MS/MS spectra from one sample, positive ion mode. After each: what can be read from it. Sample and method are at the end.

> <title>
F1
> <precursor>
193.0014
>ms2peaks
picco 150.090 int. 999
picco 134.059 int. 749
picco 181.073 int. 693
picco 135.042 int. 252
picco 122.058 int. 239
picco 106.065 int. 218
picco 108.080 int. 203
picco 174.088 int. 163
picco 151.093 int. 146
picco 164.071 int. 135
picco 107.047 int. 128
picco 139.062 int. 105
No annotation. Retention time: 2.5 min.

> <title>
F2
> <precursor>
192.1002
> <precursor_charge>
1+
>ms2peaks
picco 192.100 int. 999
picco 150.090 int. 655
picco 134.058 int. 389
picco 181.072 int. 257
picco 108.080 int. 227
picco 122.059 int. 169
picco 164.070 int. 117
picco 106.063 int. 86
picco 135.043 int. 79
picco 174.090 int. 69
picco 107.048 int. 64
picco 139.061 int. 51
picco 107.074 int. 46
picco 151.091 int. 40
Composition C11H14NO2+; not identified further. Confidence 1.00. Retention time: 2.5 min.
Fragment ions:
- 192.100 C11H14NO2+ (precursor)
- 174.090 C11H12NO+ loss of H2O
- 164.070 C9H10NO2+ loss of C2H4
- 150.090 C9H12NO+ loss of C2H2O
- 135.043 C8H7O2+ loss of C3H7N
- 134.058 C8H8NO+ loss of C3H6O
- 122.059 C7H8NO+ loss of C4H6O
- 108.080 C7H10N+ loss of C4H4O2
- 107.048 C7H7O+ loss of C4H7NO
- 106.063 C7H8N+ loss of C4H6O2

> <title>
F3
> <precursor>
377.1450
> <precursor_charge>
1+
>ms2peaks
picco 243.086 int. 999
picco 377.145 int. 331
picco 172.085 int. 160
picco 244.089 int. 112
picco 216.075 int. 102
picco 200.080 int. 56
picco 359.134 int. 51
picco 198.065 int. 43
Riboflavin, C17H20N4O6, [M+H]+, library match (level 2). SMILES c1c(C)c(C)cc2nc3c(=O)[nH]c(=O)nc-3n(CC(O)C(O)C(O)CO)c12 Isomers are not excluded. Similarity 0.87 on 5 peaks. Retention time: 2.8 min.
Fragment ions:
- 377.145 C17H21N4O6+ (precursor)
- 359.134 C17H19N4O5+ loss of H2O
- 243.086 C12H11N4O2+ (*n1c2nc(=O)[nH]c(=O)c-2nc2cc(C)c(C)cc21)
- 200.080 C11H10N3O+
- 198.065 C11H8N3O+
- 172.085 C10H10N3+

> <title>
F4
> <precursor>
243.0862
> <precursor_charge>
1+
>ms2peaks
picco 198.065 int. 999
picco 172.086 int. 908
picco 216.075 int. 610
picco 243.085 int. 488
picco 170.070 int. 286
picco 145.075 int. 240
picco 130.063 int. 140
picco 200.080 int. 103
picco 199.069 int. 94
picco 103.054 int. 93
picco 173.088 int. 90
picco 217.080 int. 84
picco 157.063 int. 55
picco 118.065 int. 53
Neutral formula C12H10N4O2 ([M+H]+); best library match lumichrome, SMILES Cc1cc2nc3[nH]c(=O)[nH]c(=O)c3nc2cc1C. A positional isomer or stereoisomer could give the same spectrum. Retention time: 3.5 min.
Fragment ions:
- 243.085 C12H11N4O2+ (precursor)
- 216.075 C11H10N3O2+ loss of HCN
- 200.080 C11H10N3O+ loss of HNCO
- 198.065 C11H8N3O+ loss of CH3NO
- 172.086 C10H10N3+ loss of C2HNO2
- 170.070 C10H8N3+ loss of C2H3NO2
- 145.075 C9H9N2+ loss of C3H2N2O2
- 130.063 C9H8N+
- 103.054 C8H7+

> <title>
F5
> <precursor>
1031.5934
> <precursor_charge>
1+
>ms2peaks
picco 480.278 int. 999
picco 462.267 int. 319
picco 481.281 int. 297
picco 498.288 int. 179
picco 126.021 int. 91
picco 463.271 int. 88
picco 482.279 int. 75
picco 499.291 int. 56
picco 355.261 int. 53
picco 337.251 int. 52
Composition C52H91N2O14S2+; not identified further. Class: Steroids and steroid derivatives. Confidence 1.00. Retention time: 4.1 min.
Chance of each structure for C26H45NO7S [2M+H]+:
- taurohyocholic acid, CC(CCC(=O)NCCS(=O)(=O)O)C1CCC2C3C(O)C(O)C4CC(O)CCC4(C)C3CCC12C: 0.30
- not listed: 0.70
Fragment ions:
- 482.279 C36H36N+
- 126.021 C2H8NO3S+

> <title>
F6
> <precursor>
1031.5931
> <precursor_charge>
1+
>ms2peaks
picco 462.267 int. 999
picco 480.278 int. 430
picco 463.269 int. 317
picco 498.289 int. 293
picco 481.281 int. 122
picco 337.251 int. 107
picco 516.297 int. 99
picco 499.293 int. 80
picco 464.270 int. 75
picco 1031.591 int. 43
Composition C52H91N2O14S2+; not identified further. Confidence 1.00. Retention time: 4.4 min.
Chance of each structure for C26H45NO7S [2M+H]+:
- Taurocholic acid, CC(CCC(=O)NCCS(=O)(=O)O)C1CCC2C3C(O)CC4CC(O)CCC4(C)C3CC(O)C12C: 0.30
- CC1CC(O)CC2CC(O)C3C(CC(O)C4(C)C(C(C)CCC(=O)NCCS(=O)(=O)O)CCC34)C12: 0.03
- not listed: 0.67

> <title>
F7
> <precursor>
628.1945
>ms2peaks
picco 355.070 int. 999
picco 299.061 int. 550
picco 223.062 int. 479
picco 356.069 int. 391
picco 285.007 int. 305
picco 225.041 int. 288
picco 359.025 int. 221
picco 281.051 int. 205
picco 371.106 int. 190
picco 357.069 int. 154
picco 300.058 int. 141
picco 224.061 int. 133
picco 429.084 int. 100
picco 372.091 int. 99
Unassigned. Retention time: 9.1 min.

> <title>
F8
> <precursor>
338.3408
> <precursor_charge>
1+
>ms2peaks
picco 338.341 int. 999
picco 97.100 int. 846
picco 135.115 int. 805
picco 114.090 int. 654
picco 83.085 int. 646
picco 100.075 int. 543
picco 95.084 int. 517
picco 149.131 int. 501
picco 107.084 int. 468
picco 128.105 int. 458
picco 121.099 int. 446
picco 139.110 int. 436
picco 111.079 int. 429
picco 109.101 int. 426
FA 22:1 amide, C22H43NO, [M+H]+ (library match). Retention time: 9.2 min.
Fragment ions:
- 338.341 C22H44NO+ (precursor)
- 149.131 C11H17+
- 139.110 C9H15O+
- 135.115 C10H15+
- 128.105 C7H14NO+
- 121.099 C9H13+
- 114.090 C6H12NO+
- 111.079 C7H11O+
- 109.101 C8H13+
- 107.084 C8H11+
- 100.075 C5H10NO+
- 97.100 C7H13+
- 95.084 C7H11+
- 83.085 C6H11+

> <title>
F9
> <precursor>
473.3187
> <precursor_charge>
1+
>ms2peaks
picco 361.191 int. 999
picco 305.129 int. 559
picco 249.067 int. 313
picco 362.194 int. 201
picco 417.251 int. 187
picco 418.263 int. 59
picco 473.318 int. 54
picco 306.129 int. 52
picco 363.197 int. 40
C29H46O3P+; most likely C29H45O3P as [M+H]+. No structure assigned. Confidence 0.94. Retention time: 9.3 min.
Chance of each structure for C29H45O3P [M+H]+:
- CC(C)(C)c1ccc(OP(C)(=O)Oc2ccc(C(C)(C)C)cc2C(C)(C)C)c(C(C)(C)C)c1: 0.25
- bis(2,4-ditert-butylphenyl) methyl phosphite, COP(Oc1ccc(C(C)(C)C)cc1C(C)(C)C)Oc1ccc(C(C)(C)C)cc1C(C)(C)C: 0.14
- Cc1cc(C(C)(C)C)c(OP(O)Oc2ccc(C(C)(C)C)cc2C(C)(C)C)c(C(C)(C)C)c1: 0.11
- not listed: 0.50
Fragment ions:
- 473.318 C29H46O3P+ (precursor)
- 417.251 C25H38O3P+ loss of C4H8
- 361.191 C21H30O3P+

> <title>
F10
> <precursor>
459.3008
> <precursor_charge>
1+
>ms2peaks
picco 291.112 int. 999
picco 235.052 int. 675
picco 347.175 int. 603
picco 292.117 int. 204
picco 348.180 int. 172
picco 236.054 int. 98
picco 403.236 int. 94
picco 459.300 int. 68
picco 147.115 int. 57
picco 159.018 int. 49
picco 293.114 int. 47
C28H44O3P+; most likely C28H43O3P as [M+H]+. No structure assigned. Confidence 0.91. Retention time: 9.4 min.
Chance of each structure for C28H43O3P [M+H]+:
- bis(2,4-ditert-butylphenyl) hydrogen phosphite, CC(C)(C)c1ccc(OP(O)Oc2ccc(C(C)(C)C)cc2C(C)(C)C)c(C(C)(C)C)c1: 0.49
- bis(3,5-ditert-butylphenyl) hydrogen phosphite, CC(C)(C)c1cc(OP(O)Oc2cc(C(C)(C)C)cc(C(C)(C)C)c2)cc(C(C)(C)C)c1: 0.03
- bis(3,4-ditert-butylphenyl) hydrogen phosphite, CC(C)(C)c1ccc(OP(O)Oc2ccc(C(C)(C)C)c(C(C)(C)C)c2)cc1C(C)(C)C: 0.03
- not listed: 0.45
Fragment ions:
- 459.300 C28H44O3P+ (precursor)
- 403.236 C24H36O3P+ loss of C4H8
- 347.175 C20H28O3P+
- 291.112 C16H20O3P+
- 147.115 C11H15+

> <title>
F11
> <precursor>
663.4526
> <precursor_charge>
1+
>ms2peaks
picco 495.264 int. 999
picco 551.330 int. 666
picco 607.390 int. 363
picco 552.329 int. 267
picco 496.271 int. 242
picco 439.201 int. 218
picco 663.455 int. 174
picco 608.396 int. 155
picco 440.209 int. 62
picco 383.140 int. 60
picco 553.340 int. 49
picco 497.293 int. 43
C42H63O4P, seen as [M+H]+. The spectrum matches Tris(2,4-di-tert-butylphenyl)phosphate, CC(C)(C)c1cc(C(C)(C)C)ccc1OP(=O)(Oc1ccc(C(C)(C)C)cc1C(C)(C)C)Oc1ccc(C(C)(C)C)cc1C(C)(C)C (MSI level 2). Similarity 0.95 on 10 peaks. Retention time: 11.4 min.
Fragment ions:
- 553.340 C34H50O4P+
- 552.329 C34H49O4P+•
- 496.271 C30H41O4P+•
- 495.264 C30H40O4P+
- 439.201 C26H32O4P+

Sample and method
Organism: Mus musculus
Instrument: impact
Study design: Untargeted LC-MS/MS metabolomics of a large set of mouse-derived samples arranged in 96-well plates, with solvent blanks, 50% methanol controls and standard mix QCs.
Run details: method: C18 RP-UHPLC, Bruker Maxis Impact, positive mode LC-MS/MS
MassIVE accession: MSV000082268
